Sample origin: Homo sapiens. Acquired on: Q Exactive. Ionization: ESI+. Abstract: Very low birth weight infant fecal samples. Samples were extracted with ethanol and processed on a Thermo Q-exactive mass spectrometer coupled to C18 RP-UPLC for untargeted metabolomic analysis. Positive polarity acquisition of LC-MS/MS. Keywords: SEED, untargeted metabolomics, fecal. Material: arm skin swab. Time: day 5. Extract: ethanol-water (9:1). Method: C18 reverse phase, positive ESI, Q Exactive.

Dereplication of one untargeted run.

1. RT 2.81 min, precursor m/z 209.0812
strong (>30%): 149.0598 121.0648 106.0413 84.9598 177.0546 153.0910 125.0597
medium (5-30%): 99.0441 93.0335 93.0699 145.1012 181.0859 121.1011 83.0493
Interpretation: Composition C11H13O4+; not identified further.
Peaks:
m/z 83.0493 C5H7O+
m/z 93.0335 C6H5O+
m/z 93.0699 C7H9+
m/z 99.0441 C5H7O2+
m/z 106.0413 C7H6O+•
m/z 121.0648 C8H9O+ loss of C3H4O3
m/z 121.1011 C9H13+ loss of C2O4
m/z 125.0597 C7H9O2+ loss of C4H4O2
m/z 149.0598 C9H9O2+ loss of C2H4O2
m/z 153.0910 C9H13O2+ loss of C2O2
m/z 177.0546 C10H9O3+ loss of CH4O
m/z 181.0859 C10H13O3+ loss of CO

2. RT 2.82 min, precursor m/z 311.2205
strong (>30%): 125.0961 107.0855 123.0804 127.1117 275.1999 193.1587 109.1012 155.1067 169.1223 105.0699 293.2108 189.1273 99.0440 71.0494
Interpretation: Composition C18H31O4+; not identified further.
Peaks:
m/z 71.0494 C4H7O+
m/z 99.0440 C5H7O2+
m/z 105.0699 C8H9+
m/z 107.0855 C8H11+
m/z 109.1012 C8H13+
m/z 123.0804 C8H11O+
m/z 125.0961 C8H13O+
m/z 127.1117 C8H15O+
m/z 155.1067 C9H15O2+
m/z 169.1223 C10H17O2+
m/z 193.1587 C13H21O+
m/z 275.1999 C18H27O2+ loss of 2 H2O
m/z 293.2108 C18H29O3+ loss of H2O

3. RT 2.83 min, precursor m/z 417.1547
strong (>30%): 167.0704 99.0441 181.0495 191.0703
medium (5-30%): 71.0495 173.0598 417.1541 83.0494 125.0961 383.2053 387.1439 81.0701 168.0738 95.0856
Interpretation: Composition C22H25O8+; not identified further.
Peaks:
m/z 71.0495 C4H7O+
m/z 81.0701 C6H9+
m/z 83.0494 C5H7O+
m/z 95.0856 C7H11+
m/z 99.0441 C5H7O2+
m/z 125.0961 C8H13O+
m/z 167.0704 C9H11O3+
m/z 173.0598 C11H9O2+
m/z 181.0495 C9H9O4+
m/z 191.0703 C11H11O3+
m/z 387.1439 C21H23O7+ loss of CH2O
m/z 417.1541 precursor

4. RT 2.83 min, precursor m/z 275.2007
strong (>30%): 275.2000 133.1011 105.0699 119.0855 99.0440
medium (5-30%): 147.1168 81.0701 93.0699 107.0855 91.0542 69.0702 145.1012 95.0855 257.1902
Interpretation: Composition C18H27O2+; not identified further. Class: Fatty Acyls.
Peaks:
m/z 69.0702 C5H9+
m/z 81.0701 C6H9+
m/z 91.0542 C7H7+
m/z 93.0699 C7H9+
m/z 95.0855 C7H11+
m/z 99.0440 C5H7O2+
m/z 105.0699 C8H9+
m/z 107.0855 C8H11+
m/z 119.0855 C9H11+
m/z 133.1011 C10H13+
m/z 145.1012 C11H13+
m/z 147.1168 C11H15+
m/z 257.1902 C18H25O+ loss of H2O
m/z 275.2000 precursor

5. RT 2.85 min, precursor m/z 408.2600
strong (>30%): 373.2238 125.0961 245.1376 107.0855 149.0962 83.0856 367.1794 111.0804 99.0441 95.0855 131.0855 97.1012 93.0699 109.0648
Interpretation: Likely formula C19H34O8 ([M+NH4]+, ion C19H38NO8+).
Peaks:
m/z 83.0856 C6H11+
m/z 93.0699 C7H9+
m/z 95.0855 C7H11+
m/z 97.1012 C7H13+
m/z 99.0441 C5H7O2+
m/z 107.0855 C8H11+
m/z 109.0648 C7H9O+
m/z 111.0804 C7H11O+
m/z 125.0961 C8H13O+
m/z 131.0855 C10H11+
m/z 149.0962 C10H13O+
m/z 245.1376 C12H21O5+
m/z 373.2238 C19H33O7+ loss of H2O + NH3

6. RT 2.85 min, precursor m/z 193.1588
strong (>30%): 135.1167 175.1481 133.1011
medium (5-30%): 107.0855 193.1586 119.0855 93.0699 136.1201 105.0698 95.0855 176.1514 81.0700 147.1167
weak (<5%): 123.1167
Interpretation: Composition C13H21O+; not identified further.
Peaks:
m/z 81.0700 C6H9+
m/z 93.0699 C7H9+
m/z 95.0855 C7H11+ loss of C6H10O
m/z 105.0698 C8H9+ loss of C5H12O
m/z 107.0855 C8H11+ loss of C5H10O
m/z 119.0855 C9H11+ loss of C4H10O
m/z 123.1167 C9H15+ loss of C4H6O
m/z 133.1011 C10H13+ loss of C3H8O
m/z 135.1167 C10H15+ loss of C3H6O
m/z 147.1167 C11H15+ loss of C2H6O
m/z 175.1481 C13H19+ loss of H2O
m/z 193.1586 precursor

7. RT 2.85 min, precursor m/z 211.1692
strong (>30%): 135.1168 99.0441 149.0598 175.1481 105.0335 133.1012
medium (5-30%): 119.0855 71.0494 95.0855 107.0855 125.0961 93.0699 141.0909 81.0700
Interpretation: Likely formula C13H22O2 ([M+H]+, ion C13H23O2+).
Peaks:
m/z 71.0494 C4H7O+
m/z 81.0700 C6H9+
m/z 93.0699 C7H9+
m/z 95.0855 C7H11+
m/z 99.0441 C5H7O2+
m/z 107.0855 C8H11+
m/z 125.0961 C8H13O+ loss of C5H10O
m/z 133.1012 C10H13+ loss of C3H10O2
m/z 135.1168 C10H15+ loss of C3H8O2
m/z 141.0909 C8H13O2+ loss of C5H10
m/z 175.1481 C13H19+ loss of 2 H2O

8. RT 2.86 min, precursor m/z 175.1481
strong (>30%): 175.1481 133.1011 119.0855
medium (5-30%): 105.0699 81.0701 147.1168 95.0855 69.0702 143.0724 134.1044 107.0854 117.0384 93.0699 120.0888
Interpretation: Composition C13H19+; not identified further.
Peaks:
m/z 69.0702 C5H9+
m/z 81.0701 C6H9+ loss of C7H10
m/z 93.0699 C7H9+ loss of C6H10
m/z 95.0855 C7H11+ loss of C6H8
m/z 105.0699 C8H9+ loss of C5H10
m/z 107.0854 C8H11+ loss of C5H8
m/z 119.0855 C9H11+ loss of C4H8
m/z 133.1011 C10H13+ loss of C3H6
m/z 147.1168 C11H15+ loss of C2H4
m/z 175.1481 precursor

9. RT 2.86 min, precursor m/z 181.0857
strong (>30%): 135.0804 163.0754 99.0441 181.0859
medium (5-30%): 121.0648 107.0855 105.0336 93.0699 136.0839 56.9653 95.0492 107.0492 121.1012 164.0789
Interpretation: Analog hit: Phloroglucinol | Oc1cc(O)cc(O)c1 | [M+H]+ | delta +54.0470 | +C4H6. That gives C10H12O3 ([M+H]+). The link is tentative.
Peaks:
m/z 99.0441 C5H7O2+ loss of C5H6O
m/z 107.0855 C8H11+ loss of C2H2O3
m/z 121.0648 C8H9O+ loss of C2H4O2
m/z 135.0804 C9H11O+ loss of CH2O2
m/z 163.0754 C10H11O2+ loss of H2O
m/z 181.0859 precursor

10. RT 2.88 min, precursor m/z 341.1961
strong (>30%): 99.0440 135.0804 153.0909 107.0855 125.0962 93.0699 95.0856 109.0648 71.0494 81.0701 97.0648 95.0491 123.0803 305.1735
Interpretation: Composition C18H29O6+; not identified further.
Peaks:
m/z 71.0494 C4H7O+
m/z 81.0701 C6H9+
m/z 93.0699 C7H9+
m/z 95.0491 C6H7O+
m/z 95.0856 C7H11+
m/z 97.0648 C6H9O+
m/z 99.0440 C5H7O2+
m/z 107.0855 C8H11+
m/z 109.0648 C7H9O+
m/z 123.0803 C8H11O+
m/z 125.0962 C8H13O+
m/z 135.0804 C9H11O+
m/z 153.0909 C9H13O2+
m/z 305.1735 C18H25O4+ loss of 2 H2O

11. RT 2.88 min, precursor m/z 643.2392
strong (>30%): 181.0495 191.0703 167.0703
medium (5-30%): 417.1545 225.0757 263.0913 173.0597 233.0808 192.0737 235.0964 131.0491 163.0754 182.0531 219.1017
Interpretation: Neutral formula C33H38O13 ([M+H]+); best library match HDPP-syringaresinol, SMILES COc1cc(C(=O)C(CO)Oc2c(OC)cc(C3OCC4C(c5cc(OC)c(O)c(OC)c5)OCC34)cc2OC)cc(OC)c1O.
Peaks:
m/z 131.0491 C9H7O+
m/z 163.0754 C10H11O2+
m/z 167.0703 C9H11O3+
m/z 173.0597 C11H9O2+
m/z 181.0495 C9H9O4+ from *C(=O)c1cc(OC)c(O)c(OC)c1
m/z 191.0703 C11H11O3+
m/z 219.1017 C13H15O3+
m/z 225.0757 C11H13O5+ from *C(CO)C(=O)c1cc(OC)c(O)c(OC)c1
m/z 233.0808 C13H13O4+
m/z 235.0964 C13H15O4+
m/z 263.0913 C14H15O5+
m/z 417.1545 C22H25O8+

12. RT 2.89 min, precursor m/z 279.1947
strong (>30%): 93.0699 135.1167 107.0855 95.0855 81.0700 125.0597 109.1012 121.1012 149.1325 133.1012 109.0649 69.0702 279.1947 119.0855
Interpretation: Likely formula C17H26O3 ([M+H]+, ion C17H27O3+).
Peaks:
m/z 69.0702 C5H9+
m/z 81.0700 C6H9+
m/z 93.0699 C7H9+
m/z 95.0855 C7H11+
m/z 107.0855 C8H11+
m/z 109.0649 C7H9O+
m/z 109.1012 C8H13+
m/z 119.0855 C9H11+
m/z 121.1012 C9H13+
m/z 125.0597 C7H9O2+
m/z 133.1012 C10H13+
m/z 135.1167 C10H15+
m/z 149.1325 C11H17+
m/z 279.1947 precursor

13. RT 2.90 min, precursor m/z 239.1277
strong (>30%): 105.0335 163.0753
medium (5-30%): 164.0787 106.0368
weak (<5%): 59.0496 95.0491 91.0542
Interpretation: Likely formula C13H18O4 ([M+H]+, ion C13H19O4+). Class: Benzene and substituted derivatives.
Peaks:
m/z 105.0335 C7H5O+
m/z 163.0753 C10H11O2+ loss of C3H8O2

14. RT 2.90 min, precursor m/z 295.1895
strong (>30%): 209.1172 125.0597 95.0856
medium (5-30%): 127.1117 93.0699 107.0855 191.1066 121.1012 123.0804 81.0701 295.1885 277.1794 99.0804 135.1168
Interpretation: Composition C17H27O4+; not identified further.
Peaks:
m/z 81.0701 C6H9+
m/z 93.0699 C7H9+
m/z 95.0856 C7H11+
m/z 99.0804 C6H11O+
m/z 107.0855 C8H11+
m/z 121.1012 C9H13+
m/z 123.0804 C8H11O+
m/z 125.0597 C7H9O2+
m/z 127.1117 C8H15O+
m/z 135.1168 C10H15+
m/z 191.1066 C12H15O2+
m/z 209.1172 C12H17O3+ loss of C5H10O
m/z 277.1794 C17H25O3+ loss of H2O
m/z 295.1885 precursor

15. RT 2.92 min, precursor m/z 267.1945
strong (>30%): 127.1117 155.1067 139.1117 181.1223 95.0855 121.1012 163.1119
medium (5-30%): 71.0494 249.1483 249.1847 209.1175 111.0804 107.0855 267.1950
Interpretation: Composition C16H27O3+; not identified further.
Peaks:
m/z 71.0494 C4H7O+
m/z 95.0855 C7H11+
m/z 107.0855 C8H11+
m/z 111.0804 C7H11O+
m/z 121.1012 C9H13+
m/z 127.1117 C8H15O+
m/z 139.1117 C9H15O+
m/z 155.1067 C9H15O2+
m/z 163.1119 C11H15O+
m/z 181.1223 C11H17O2+ loss of C5H10O
m/z 209.1175 C12H17O3+ loss of C4H10
m/z 249.1847 C16H25O2+ loss of H2O
m/z 267.1950 precursor

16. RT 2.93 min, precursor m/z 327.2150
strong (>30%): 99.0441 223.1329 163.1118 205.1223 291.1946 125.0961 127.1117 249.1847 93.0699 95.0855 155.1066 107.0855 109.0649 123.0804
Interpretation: Composition C18H31O5+; not identified further.
Peaks:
m/z 93.0699 C7H9+
m/z 95.0855 C7H11+
m/z 99.0441 C5H7O2+
m/z 107.0855 C8H11+
m/z 109.0649 C7H9O+
m/z 123.0804 C8H11O+
m/z 125.0961 C8H13O+
m/z 127.1117 C8H15O+
m/z 155.1066 C9H15O2+
m/z 163.1118 C11H15O+
m/z 223.1329 C13H19O3+
m/z 249.1847 C16H25O2+ loss of C2H6O3
m/z 291.1946 C18H27O3+ loss of 2 H2O

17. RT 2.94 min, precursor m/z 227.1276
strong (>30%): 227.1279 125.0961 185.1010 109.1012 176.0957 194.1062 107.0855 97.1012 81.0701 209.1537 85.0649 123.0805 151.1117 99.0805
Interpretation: Composition C12H19O4+; not identified further. May be an in-source fragment.
Peaks:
m/z 81.0701 C6H9+
m/z 85.0649 C5H9O+
m/z 97.1012 C7H13+
m/z 99.0805 C6H11O+
m/z 107.0855 C8H11+
m/z 109.1012 C8H13+
m/z 123.0805 C8H11O+
m/z 125.0961 C8H13O+
m/z 151.1117 C10H15O+ loss of C2H4O3
m/z 227.1279 precursor

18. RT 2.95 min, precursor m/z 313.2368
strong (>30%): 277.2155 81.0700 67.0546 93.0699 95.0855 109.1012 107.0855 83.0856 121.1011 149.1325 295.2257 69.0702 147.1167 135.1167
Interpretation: Composition C18H33O4+; not identified further.
Peaks:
m/z 67.0546 C5H7+
m/z 69.0702 C5H9+
m/z 81.0700 C6H9+
m/z 83.0856 C6H11+
m/z 93.0699 C7H9+
m/z 95.0855 C7H11+
m/z 107.0855 C8H11+
m/z 109.1012 C8H13+
m/z 121.1011 C9H13+
m/z 135.1167 C10H15+
m/z 147.1167 C11H15+
m/z 149.1325 C11H17+
m/z 277.2155 C18H29O2+ loss of 2 H2O
m/z 295.2257 C18H31O3+ loss of H2O

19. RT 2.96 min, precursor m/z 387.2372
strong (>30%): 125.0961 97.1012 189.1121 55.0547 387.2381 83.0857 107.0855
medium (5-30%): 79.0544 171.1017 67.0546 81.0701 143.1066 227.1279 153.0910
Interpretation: Composition C20H35O7+; not identified further.
Peaks:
m/z 55.0547 C4H7+
m/z 67.0546 C5H7+
m/z 79.0544 C6H7+
m/z 81.0701 C6H9+
m/z 83.0857 C6H11+
m/z 97.1012 C7H13+
m/z 107.0855 C8H11+
m/z 125.0961 C8H13O+
m/z 143.1066 C8H15O2+
m/z 153.0910 C9H13O2+
m/z 171.1017 C9H15O3+
m/z 189.1121 C9H17O4+
m/z 227.1279 C12H19O4+
m/z 387.2381 precursor

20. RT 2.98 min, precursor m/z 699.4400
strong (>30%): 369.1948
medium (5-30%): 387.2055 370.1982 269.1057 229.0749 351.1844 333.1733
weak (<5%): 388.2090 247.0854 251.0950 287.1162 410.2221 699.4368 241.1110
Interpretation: No annotation.

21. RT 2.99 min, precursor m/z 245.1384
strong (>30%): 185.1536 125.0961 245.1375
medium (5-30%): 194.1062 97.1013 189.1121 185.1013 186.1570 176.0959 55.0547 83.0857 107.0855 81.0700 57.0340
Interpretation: Composition C12H21O5+; not identified further.
Peaks:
m/z 55.0547 C4H7+
m/z 57.0340 C3H5O+
m/z 81.0700 C6H9+
m/z 83.0857 C6H11+
m/z 97.1013 C7H13+
m/z 107.0855 C8H11+
m/z 125.0961 C8H13O+
m/z 189.1121 C9H17O4+ loss of C3H4O
m/z 245.1375 precursor

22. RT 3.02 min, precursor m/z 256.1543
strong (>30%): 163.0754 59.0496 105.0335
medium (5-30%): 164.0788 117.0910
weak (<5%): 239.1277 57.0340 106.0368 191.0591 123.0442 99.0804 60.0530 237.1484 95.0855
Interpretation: Composition C13H22NO4+; not identified further. Class: Benzene and substituted derivatives.
Peaks:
m/z 59.0496 C3H7O+
m/z 105.0335 C7H5O+
m/z 117.0910 C6H13O2+
m/z 163.0754 C10H11O2+ loss of C3H11NO2

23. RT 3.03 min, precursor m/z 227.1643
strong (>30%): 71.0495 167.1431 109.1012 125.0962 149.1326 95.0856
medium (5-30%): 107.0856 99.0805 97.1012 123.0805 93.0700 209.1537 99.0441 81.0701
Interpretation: Composition C13H23O3+; not identified further.
Peaks:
m/z 71.0495 C4H7O+
m/z 81.0701 C6H9+
m/z 93.0700 C7H9+
m/z 95.0856 C7H11+
m/z 97.1012 C7H13+
m/z 99.0441 C5H7O2+
m/z 99.0805 C6H11O+
m/z 107.0856 C8H11+
m/z 109.1012 C8H13+
m/z 123.0805 C8H11O+
m/z 125.0962 C8H13O+
m/z 149.1326 C11H17+ loss of C2H6O3
m/z 167.1431 C11H19O+ loss of C2H4O2
m/z 209.1537 C13H21O2+ loss of H2O

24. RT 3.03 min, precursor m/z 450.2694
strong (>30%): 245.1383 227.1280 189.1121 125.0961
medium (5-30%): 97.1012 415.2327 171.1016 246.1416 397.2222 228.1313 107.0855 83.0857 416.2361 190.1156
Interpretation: Best ion formula, uncertain: C21H40NO9+.
Peaks:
m/z 83.0857 C6H11+
m/z 97.1012 C7H13+
m/z 107.0855 C8H11+
m/z 125.0961 C8H13O+
m/z 171.1016 C9H15O3+
m/z 189.1121 C9H17O4+
m/z 227.1280 C12H19O4+
m/z 245.1383 C12H21O5+
m/z 397.2222 C21H33O7+ loss of 2 H2O + NH3
m/z 415.2327 C21H35O8+ loss of H2O + NH3

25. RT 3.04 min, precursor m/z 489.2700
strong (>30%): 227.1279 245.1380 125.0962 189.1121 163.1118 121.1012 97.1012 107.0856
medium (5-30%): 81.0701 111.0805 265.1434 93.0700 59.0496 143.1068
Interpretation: Composition C24H41O10+; not identified further.
Peaks:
m/z 59.0496 C3H7O+
m/z 81.0701 C6H9+
m/z 93.0700 C7H9+
m/z 97.1012 C7H13+
m/z 107.0856 C8H11+
m/z 111.0805 C7H11O+
m/z 121.1012 C9H13+
m/z 125.0962 C8H13O+
m/z 143.1068 C8H15O2+
m/z 163.1118 C11H15O+
m/z 189.1121 C9H17O4+
m/z 227.1279 C12H19O4+
m/z 245.1380 C12H21O5+
m/z 265.1434 C15H21O4+

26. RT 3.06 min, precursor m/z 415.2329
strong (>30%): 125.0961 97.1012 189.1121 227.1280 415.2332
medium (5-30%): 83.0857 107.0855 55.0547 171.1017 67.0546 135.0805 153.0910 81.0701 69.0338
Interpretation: Composition C21H35O8+; not identified further.
Peaks:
m/z 55.0547 C4H7+
m/z 67.0546 C5H7+
m/z 69.0338 C4H5O+
m/z 81.0701 C6H9+
m/z 83.0857 C6H11+
m/z 97.1012 C7H13+
m/z 107.0855 C8H11+
m/z 125.0961 C8H13O+
m/z 135.0805 C9H11O+
m/z 153.0910 C9H13O2+
m/z 171.1017 C9H15O3+
m/z 189.1121 C9H17O4+
m/z 227.1280 C12H19O4+
m/z 415.2332 precursor

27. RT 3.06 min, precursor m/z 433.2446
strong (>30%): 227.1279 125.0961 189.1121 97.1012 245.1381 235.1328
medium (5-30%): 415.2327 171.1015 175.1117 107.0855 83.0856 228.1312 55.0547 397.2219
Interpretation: Best ion formula, uncertain: C21H37O9+.
Peaks:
m/z 55.0547 C4H7+
m/z 83.0856 C6H11+
m/z 97.1012 C7H13+
m/z 107.0855 C8H11+
m/z 125.0961 C8H13O+
m/z 171.1015 C9H15O3+
m/z 175.1117 C12H15O+
m/z 189.1121 C9H17O4+
m/z 227.1279 C12H19O4+
m/z 235.1328 C14H19O3+
m/z 245.1381 C12H21O5+
m/z 397.2219 C21H33O7+ loss of 2 H2O
m/z 415.2327 C21H35O8+ loss of H2O

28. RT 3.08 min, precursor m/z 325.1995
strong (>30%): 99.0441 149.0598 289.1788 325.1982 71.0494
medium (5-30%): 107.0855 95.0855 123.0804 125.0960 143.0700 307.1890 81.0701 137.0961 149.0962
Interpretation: Likely formula C18H28O5 ([M+H]+, ion C18H29O5+). Class: Benzene and substituted derivatives.
Peaks:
m/z 71.0494 C4H7O+
m/z 81.0701 C6H9+
m/z 95.0855 C7H11+
m/z 99.0441 C5H7O2+
m/z 107.0855 C8H11+
m/z 123.0804 C8H11O+
m/z 125.0960 C8H13O+
m/z 137.0961 C9H13O+
m/z 143.0700 C7H11O3+
m/z 149.0598 C9H9O2+
m/z 149.0962 C10H13O+
m/z 289.1788 C18H25O3+ loss of 2 H2O
m/z 307.1890 C18H27O4+ loss of H2O
m/z 325.1982 precursor
Possible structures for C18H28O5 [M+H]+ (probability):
2-[2-[2-(2-methylbutoxy)ethoxy]ethoxy]ethyl benzoate, CCC(C)COCCOCCOCCOC(=O)c1ccccc1: 0.10
2-[2-(2-pentoxyethoxy)ethoxy]ethyl benzoate, CCCCCOCCOCCOCCOC(=O)c1ccccc1: 0.04
not listed: 0.86

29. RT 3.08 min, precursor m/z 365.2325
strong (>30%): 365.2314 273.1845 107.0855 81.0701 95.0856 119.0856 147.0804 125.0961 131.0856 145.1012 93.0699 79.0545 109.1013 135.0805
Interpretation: Composition C21H33O5+; not identified further.
Peaks:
m/z 79.0545 C6H7+
m/z 81.0701 C6H9+
m/z 93.0699 C7H9+
m/z 95.0856 C7H11+
m/z 107.0855 C8H11+
m/z 109.1013 C8H13+
m/z 119.0856 C9H11+
m/z 125.0961 C8H13O+
m/z 131.0856 C10H11+
m/z 135.0805 C9H11O+
m/z 145.1012 C11H13+
m/z 147.0804 C10H11O+
m/z 273.1845 C18H25O2+ loss of C3H8O3
m/z 365.2314 precursor

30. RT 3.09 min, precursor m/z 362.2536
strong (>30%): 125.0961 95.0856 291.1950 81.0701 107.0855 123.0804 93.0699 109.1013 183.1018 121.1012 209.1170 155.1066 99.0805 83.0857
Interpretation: Likely formula C18H32O6 ([M+NH4]+, ion C18H36NO6+).
Peaks:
m/z 81.0701 C6H9+
m/z 83.0857 C6H11+
m/z 93.0699 C7H9+
m/z 95.0856 C7H11+
m/z 99.0805 C6H11O+
m/z 107.0855 C8H11+
m/z 109.1013 C8H13+
m/z 121.1012 C9H13+
m/z 123.0804 C8H11O+
m/z 125.0961 C8H13O+
m/z 155.1066 C9H15O2+
m/z 183.1018 C10H15O3+
m/z 291.1950 C18H27O3+ loss of H9NO3
